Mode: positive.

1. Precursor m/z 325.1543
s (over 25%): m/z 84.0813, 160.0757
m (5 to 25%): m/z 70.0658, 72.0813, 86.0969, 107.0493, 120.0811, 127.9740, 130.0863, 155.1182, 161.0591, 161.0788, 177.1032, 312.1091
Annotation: Likely formula C19H20N2O3 ([M+H]+, ion C19H21N2O3+). Retention 3.3 min.
Fragment ions: 177.1032 C10H13N2O+ (loss of C9H8O2); 161.0591 C10H9O2+ (loss of C9H12N2O); 160.0757 C10H10NO+ (loss of C9H11NO2); 155.1182 C8H15N2O+ (loss of C11H6O2); 130.0863 C6H12NO2+ (loss of C13H9NO); 120.0811 C8H10N+; 107.0493 C7H7O+; 86.0969 C5H12N+; 84.0813 C5H10N+; 72.0813 C4H10N+; 70.0658 C4H8N+
Ranked candidates for C19H20N2O3 [M+H]+: O=C(CCc1ccc(O)cc1)NCCc1c[nH]c2ccc(O)cc12 (0.50); none of these (0.50)

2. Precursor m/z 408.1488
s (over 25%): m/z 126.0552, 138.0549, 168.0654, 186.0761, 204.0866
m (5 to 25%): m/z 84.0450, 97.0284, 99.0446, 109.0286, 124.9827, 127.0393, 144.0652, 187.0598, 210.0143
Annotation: The ion is C16H26NO11+. Retention 6.1 min.
Fragment ions: 204.0866 C8H14NO5+; 187.0598 C8H11O5+; 186.0761 C8H12NO4+; 168.0654 C8H10NO3+; 144.0652 C6H10NO3+; 138.0549 C7H8NO2+; 127.0393 C6H7O3+; 126.0552 C6H8NO2+; 109.0286 C6H5O2+; 99.0446 C5H7O2+; 97.0284 C5H5O2+; 84.0450 C4H6NO+
Ranked candidates for C16H27NO12 [M+H-H2O]+: COC1OC(CO)C(O)C(OC2OC(C(=O)O)C(OC)C(O)C2O)C1NC(C)=O (0.10); none of these (0.90)

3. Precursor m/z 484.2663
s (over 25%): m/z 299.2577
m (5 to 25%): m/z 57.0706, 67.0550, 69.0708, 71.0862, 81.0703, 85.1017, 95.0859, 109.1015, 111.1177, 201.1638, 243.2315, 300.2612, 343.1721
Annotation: The ion is C21H43NO9P+. Retention 5.6 min.
Fragment ions: 299.2577 C18H35O3+ (loss of C3H8NO6P); 243.2315 C15H31O2+; 201.1638 C15H21+; 111.1177 C8H15+; 109.1015 C8H13+; 95.0859 C7H11+; 85.1017 C6H13+; 81.0703 C6H9+; 71.0862 C5H11+; 69.0708 C5H9+; 67.0550 C5H7+; 57.0706 C4H9+

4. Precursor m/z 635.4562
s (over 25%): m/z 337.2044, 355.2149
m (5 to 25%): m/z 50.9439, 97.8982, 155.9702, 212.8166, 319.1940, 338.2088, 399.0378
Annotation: Not annotated. Retention 6.5 min.

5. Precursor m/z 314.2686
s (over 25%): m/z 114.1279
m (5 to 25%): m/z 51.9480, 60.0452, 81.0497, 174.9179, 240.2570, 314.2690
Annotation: The ion is C18H36NO3+. Retention 4.5 min.
Fragment ions: 314.2690 C18H36NO3+ precursor; 114.1279 C7H16N+; 60.0452 C2H6NO+

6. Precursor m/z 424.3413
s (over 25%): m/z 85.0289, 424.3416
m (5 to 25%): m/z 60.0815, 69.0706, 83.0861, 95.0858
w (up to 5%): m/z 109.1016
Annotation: The ion is C25H46NO4+. Retention 6.4 min.
Fragment ions: 424.3416 C25H46NO4+ precursor; 109.1016 C8H13+; 95.0858 C7H11+; 85.0289 C4H5O2+; 83.0861 C6H11+; 69.0706 C5H9+; 60.0815 C3H10N+

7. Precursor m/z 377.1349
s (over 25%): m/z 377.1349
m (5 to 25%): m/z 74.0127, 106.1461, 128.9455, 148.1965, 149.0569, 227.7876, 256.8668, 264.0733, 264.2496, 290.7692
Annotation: Unknown. Retention 4.7 min.

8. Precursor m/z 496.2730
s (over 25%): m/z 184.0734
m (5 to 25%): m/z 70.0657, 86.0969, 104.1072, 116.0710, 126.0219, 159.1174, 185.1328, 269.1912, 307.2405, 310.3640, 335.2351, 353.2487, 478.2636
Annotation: Formula C24H35F2N5O4 ([M+H]+), rings plus double bonds: 9. No structure assigned. Retention 3.8 min.
Fragment ions: 478.2636 C24H34F2N5O3+ (loss of H2O); 353.2487 C21H34FO3+ (loss of C3H2FN5O); 335.2351 C16H32FN2O4+ (loss of C8H4FN3); 307.2405 C15H32FN2O3+ (loss of C9H4FN3O); 185.1328 C14H17+; 184.0734 C4H11FN3O4+; 116.0710 C5H10NO2+; 104.1072 C5H14NO+; 86.0969 C5H12N+; 70.0657 C4H8N+

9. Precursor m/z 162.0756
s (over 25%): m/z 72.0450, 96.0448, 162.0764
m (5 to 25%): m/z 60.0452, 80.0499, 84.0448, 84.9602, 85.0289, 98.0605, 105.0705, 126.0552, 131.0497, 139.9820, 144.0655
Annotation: The ion is C6H12NO4+. Retention 3.5 min.
Fragment ions: 162.0764 C6H12NO4+ precursor; 144.0655 C6H10NO3+ (loss of H2O); 126.0552 C6H8NO2+ (loss of 2 H2O); 98.0605 C5H8NO+ (loss of CH2O2 + H2O); 96.0448 C5H6NO+ (loss of CH6O3); 85.0289 C4H5O2+ (loss of C2H7NO2); 84.0448 C4H6NO+ (loss of C2H6O3); 80.0499 C5H6N+ (loss of CH6O4); 72.0450 C3H6NO+ (loss of C3H6O3); 60.0452 C2H6NO+ (loss of C4H6O3)

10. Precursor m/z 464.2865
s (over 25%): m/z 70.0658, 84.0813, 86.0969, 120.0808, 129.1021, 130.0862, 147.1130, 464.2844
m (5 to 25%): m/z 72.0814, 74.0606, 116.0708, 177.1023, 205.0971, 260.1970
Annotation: Likely formula C23H37N5O5 ([M+H]+, ion C23H38N5O5+). Retention 2.9 min.
Fragment ions: 464.2844 C23H38N5O5+ precursor; 260.1970 C12H26N3O3+; 205.0971 C11H13N2O2+; 177.1023 C10H13N2O+; 147.1130 C6H15N2O2+; 130.0862 C6H12NO2+; 129.1021 C6H13N2O+; 120.0808 C8H10N+; 116.0708 C5H10NO2+; 86.0969 C5H12N+; 84.0813 C5H10N+; 74.0606 C3H8NO+; 72.0814 C4H10N+; 70.0658 C4H8N+
Ranked candidates for C23H37N5O5 [M+H]+: CC(C)CC(NC(=O)C(Cc1ccccc1)NC(=O)CN)C(=O)NC(CCCCN)C(=O)O (in silico) (0.19); none of these (0.81)

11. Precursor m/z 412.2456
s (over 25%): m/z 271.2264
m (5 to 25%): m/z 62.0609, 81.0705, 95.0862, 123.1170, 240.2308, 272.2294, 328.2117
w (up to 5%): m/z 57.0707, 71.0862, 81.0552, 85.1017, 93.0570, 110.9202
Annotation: Fragments are those of a lysophosphatidylethanolamine. Mass fits LPE 13:0, C18H38NO7P, as [M+H]+. Retention 5.3 min.
Fragment ions: 271.2264 C16H31O3+ (loss of C2H8NO4P); 123.1170 C9H15+; 95.0862 C7H11+; 85.1017 C6H13+; 81.0705 C6H9+; 71.0862 C5H11+; 62.0609 C2H8NO+; 57.0707 C4H9+

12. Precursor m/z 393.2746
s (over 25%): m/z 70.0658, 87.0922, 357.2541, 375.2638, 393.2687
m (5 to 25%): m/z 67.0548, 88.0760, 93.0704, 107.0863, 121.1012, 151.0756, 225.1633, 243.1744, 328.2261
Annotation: Likely formula C22H36N2O4 ([M+H]+, ion C22H37N2O4+). Retention 4.2 min.
Fragment ions: 375.2638 C22H35N2O3+ (loss of H2O); 357.2541 C22H33N2O2+ (loss of 2 H2O); 243.1744 C17H23O+ (loss of C5H14N2O3); 151.0756 C9H11O2+; 121.1012 C9H13+; 107.0863 C8H11+; 93.0704 C7H9+; 88.0760 C4H10NO+; 87.0922 C4H11N2+; 70.0658 C4H8N+; 67.0548 C5H7+

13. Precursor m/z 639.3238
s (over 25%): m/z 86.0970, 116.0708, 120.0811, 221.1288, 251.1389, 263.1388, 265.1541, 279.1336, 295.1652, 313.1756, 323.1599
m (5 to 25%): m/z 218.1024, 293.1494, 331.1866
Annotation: Likely formula C30H46N4O11 ([M+H]+, ion C30H47N4O11+). Likely class: Carboxylic acids and derivatives. Retention 3.0 min.
Fragment ions: 331.1866 C15H27N2O6+; 323.1599 C16H23N2O5+; 313.1756 C15H25N2O5+; 295.1652 C15H23N2O4+; 293.1494 C15H21N2O4+; 279.1336 C14H19N2O4+; 265.1541 C14H21N2O3+; 263.1388 C14H19N2O3+; 251.1389 C13H19N2O3+; 221.1288 C12H17N2O2+; 218.1024 C9H16NO5+; 120.0811 C8H10N+; 116.0708 C5H10NO2+; 86.0970 C5H12N+
Ranked candidates for C30H46N4O11 [M+H]+: CC(C)CC(NC(=O)C(NCC(=O)C(O)C(O)C(O)CO)C(C)O)C(=O)NC(Cc1ccccc1)C(=O)N1CCCC1C(=O)O (in silico) (0.18); none of these (0.82)

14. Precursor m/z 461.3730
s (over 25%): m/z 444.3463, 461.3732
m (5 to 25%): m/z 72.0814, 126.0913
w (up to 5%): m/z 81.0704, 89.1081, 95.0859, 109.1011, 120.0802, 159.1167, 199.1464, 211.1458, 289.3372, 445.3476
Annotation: The ion is C28H49N2O3+. Likely class: Steroids and steroid derivatives. Retention 4.1 min.
Fragment ions: 461.3732 C28H49N2O3+ precursor; 444.3463 C28H46NO3+ (loss of NH3); 159.1167 C12H15+; 126.0913 C7H12NO+; 120.0802 C8H10N+; 109.1011 C8H13+; 95.0859 C7H11+; 89.1081 C4H13N2+; 81.0704 C6H9+; 72.0814 C4H10N+
Ranked candidates for C28H48N2O3 [M+H]+: CC(=CCC(=O)NCCCCN)C1CCC2C3C(O)CC4CC(O)CCC4(C)C3CCC12C (in silico) (0.18); none of these (0.82)

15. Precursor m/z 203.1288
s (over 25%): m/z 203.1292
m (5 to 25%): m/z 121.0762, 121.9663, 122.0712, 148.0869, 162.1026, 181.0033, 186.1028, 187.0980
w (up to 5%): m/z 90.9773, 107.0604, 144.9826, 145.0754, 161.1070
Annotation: The ion is C11H15N4+. Retention 11.8 min.
Fragment ions: 203.1292 C11H15N4+ precursor; 187.0980 C10H11N4+ (loss of CH4); 186.1028 C11H12N3+ (loss of NH3); 162.1026 C9H12N3+ (loss of C2H3N); 161.1070 C10H13N2+ (loss of CH2N2); 148.0869 C8H10N3+ (loss of C3H5N); 145.0754 C9H9N2+ (loss of C2H6N2); 122.0712 C6H8N3+ (loss of C5H7N); 121.0762 C7H9N2+ (loss of C4H6N2); 107.0604 C6H7N2+ (loss of C5H8N2)

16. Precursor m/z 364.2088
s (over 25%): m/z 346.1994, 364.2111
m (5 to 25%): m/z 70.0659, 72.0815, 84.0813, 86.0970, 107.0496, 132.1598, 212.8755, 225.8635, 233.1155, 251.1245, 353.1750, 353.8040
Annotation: Likely formula C18H31NO5 ([M+Na]+, ion C18H31NNaO5+). Likely class: Carboxylic acids and derivatives. Retention 3.3 min.
Fragment ions: 364.2111 C18H31NNaO5+ precursor; 346.1994 C18H29NNaO4+ (loss of H2O); 233.1155 C12H18NaO3+ (loss of C6H13NO2); 107.0496 C7H7O+; 86.0970 C5H12N+; 84.0813 C5H10N+; 72.0815 C4H10N+; 70.0659 C4H8N+

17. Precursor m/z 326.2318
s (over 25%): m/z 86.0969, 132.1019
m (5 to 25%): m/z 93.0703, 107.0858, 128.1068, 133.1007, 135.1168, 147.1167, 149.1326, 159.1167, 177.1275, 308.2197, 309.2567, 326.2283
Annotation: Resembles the [M+H]+ spectrum of JA-L-Ile (CCC=CCC1C(=O)CCC1CC(=O)NC(C(=O)O)C(C)CC, m/z 324.2169); the precursor differs by +H2. So [M+H]+ of C18H31NO4. The scaffold is a hypothesis. Retention 4.5 min.
Fragment ions: 177.1275 C12H17O+ (loss of C6H15NO3); 149.1326 C11H17+ (loss of C7H15NO4); 147.1167 C11H15+ (loss of C7H17NO4); 135.1168 C10H15+ (loss of C8H17NO4); 133.1007 C10H13+ (loss of C8H19NO4); 132.1019 C6H14NO2+ (loss of C12H18O2); 128.1068 C7H14NO+ (loss of C11H18O3); 107.0858 C8H11+; 93.0703 C7H9+; 86.0969 C5H12N+

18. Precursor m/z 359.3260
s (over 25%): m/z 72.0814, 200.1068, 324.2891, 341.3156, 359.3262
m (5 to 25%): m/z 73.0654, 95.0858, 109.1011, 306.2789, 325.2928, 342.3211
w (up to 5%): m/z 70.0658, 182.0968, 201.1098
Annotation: Likely formula C20H42N2O3 ([M+H]+, ion C20H43N2O3+). Retention 4.7 min.
Fragment ions: 359.3262 C20H43N2O3+ precursor; 341.3156 C20H41N2O2+ (loss of H2O); 324.2891 C20H38NO2+ (loss of H2O + NH3); 306.2789 C20H36NO+ (loss of 2 H2O + NH3); 109.1011 C8H13+; 95.0858 C7H11+; 73.0654 C4H9O+; 72.0814 C4H10N+; 70.0658 C4H8N+
Ranked candidates for C20H42N2O3 [M+H]+: NCCCCNC(=O)CCCCCCCCC(O)CCCCCCO (in silico) (0.09); NCCCCNC(=O)CCCCCCCC(O)CCCCCCCO (in silico) (0.07); none of these (0.84)

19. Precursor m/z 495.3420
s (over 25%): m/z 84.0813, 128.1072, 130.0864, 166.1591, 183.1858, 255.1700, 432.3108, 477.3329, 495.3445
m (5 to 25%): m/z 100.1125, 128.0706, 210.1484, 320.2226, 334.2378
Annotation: The ion is C27H47N2O6+. Retention 5.1 min.
Fragment ions: 495.3445 C27H47N2O6+ precursor; 477.3329 C27H45N2O5+ (loss of H2O); 432.3108 C26H42NO4+ (loss of CH5NO2); 334.2378 C20H32NO3+ (loss of C7H15NO3); 320.2226 C19H30NO3+ (loss of C8H17NO3); 255.1700 C13H23N2O3+; 210.1484 C12H20NO2+; 183.1858 C11H23N2+; 166.1591 C11H20N+; 130.0864 C6H12NO2+; 128.1072 C7H14NO+; 128.0706 C6H10NO2+; 100.1125 C6H14N+; 84.0813 C5H10N+

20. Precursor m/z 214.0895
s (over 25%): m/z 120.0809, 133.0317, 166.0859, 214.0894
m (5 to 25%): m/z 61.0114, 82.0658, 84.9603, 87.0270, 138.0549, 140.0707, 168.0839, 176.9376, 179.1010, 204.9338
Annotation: Likely formula C10H15NO2S ([M+H]+, ion C10H16NO2S+). Likely class: Carboxylic acids and derivatives. Retention 4.3 min.
Fragment ions: 214.0894 C10H16NO2S+ precursor; 168.0839 C9H14NS+ (loss of CH2O2); 166.0859 C9H12NO2+ (loss of CH4S); 140.0707 C7H10NO2+ (loss of C3H6S); 138.0549 C7H8NO2+ (loss of C3H8S); 133.0317 C5H9O2S+ (loss of C5H7N); 120.0809 C8H10N+ (loss of C2H6O2S); 87.0270 C4H7S+ (loss of C6H9NO2); 82.0658 C5H8N+ (loss of C5H8O2S); 61.0114 C2H5S+ (loss of C8H11NO2)

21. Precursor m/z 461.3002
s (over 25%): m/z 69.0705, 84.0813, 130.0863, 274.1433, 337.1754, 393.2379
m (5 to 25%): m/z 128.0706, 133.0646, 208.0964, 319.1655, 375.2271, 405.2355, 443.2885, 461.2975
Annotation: Likely formula C26H40N2O5 ([M+H]+, ion C26H41N2O5+). Retention 4.7 min.
Fragment ions: 461.2975 C26H41N2O5+ precursor; 393.2379 C21H33N2O5+ (loss of C5H8); 375.2271 C21H31N2O4+ (loss of C5H10O); 337.1754 C17H25N2O5+ (loss of C9H16); 319.1655 C17H23N2O4+ (loss of C9H18O); 274.1433 C16H20NO3+ (loss of C10H21NO2); 208.0964 C11H14NO3+; 133.0646 C9H9O+; 130.0863 C6H12NO2+; 128.0706 C6H10NO2+; 84.0813 C5H10N+; 69.0705 C5H9+

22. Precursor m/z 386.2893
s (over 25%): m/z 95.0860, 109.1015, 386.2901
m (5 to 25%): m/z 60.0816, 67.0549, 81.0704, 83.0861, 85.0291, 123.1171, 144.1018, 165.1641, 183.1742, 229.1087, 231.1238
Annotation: The ion is C21H40NO5+. Retention 5.1 min.
Fragment ions: 386.2901 C21H40NO5+ precursor; 231.1238 C11H19O5+ (loss of C10H21N); 183.1742 C12H23O+; 165.1641 C12H21+; 144.1018 C7H14NO2+; 123.1171 C9H15+; 109.1015 C8H13+; 95.0860 C7H11+; 85.0291 C4H5O2+; 83.0861 C6H11+; 81.0704 C6H9+; 67.0549 C5H7+; 60.0816 C3H10N+

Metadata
Source: Rattus norvegicus
Acquired on: Q Exactive
Study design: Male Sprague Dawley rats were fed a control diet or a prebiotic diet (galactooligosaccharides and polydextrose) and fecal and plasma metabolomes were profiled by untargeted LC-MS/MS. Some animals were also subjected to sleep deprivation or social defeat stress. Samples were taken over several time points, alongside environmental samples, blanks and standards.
Latitude and longitude as deposited: 42.06 N, 87.67 W
Time: time point 1
Strain: Sprague Dawley
Extract: methanol-water methanol-water (1:1)
Material: feces
Method: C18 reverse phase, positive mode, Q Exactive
Treatment: control diet
Title: ONR Primary - Stool and Plasma
Repository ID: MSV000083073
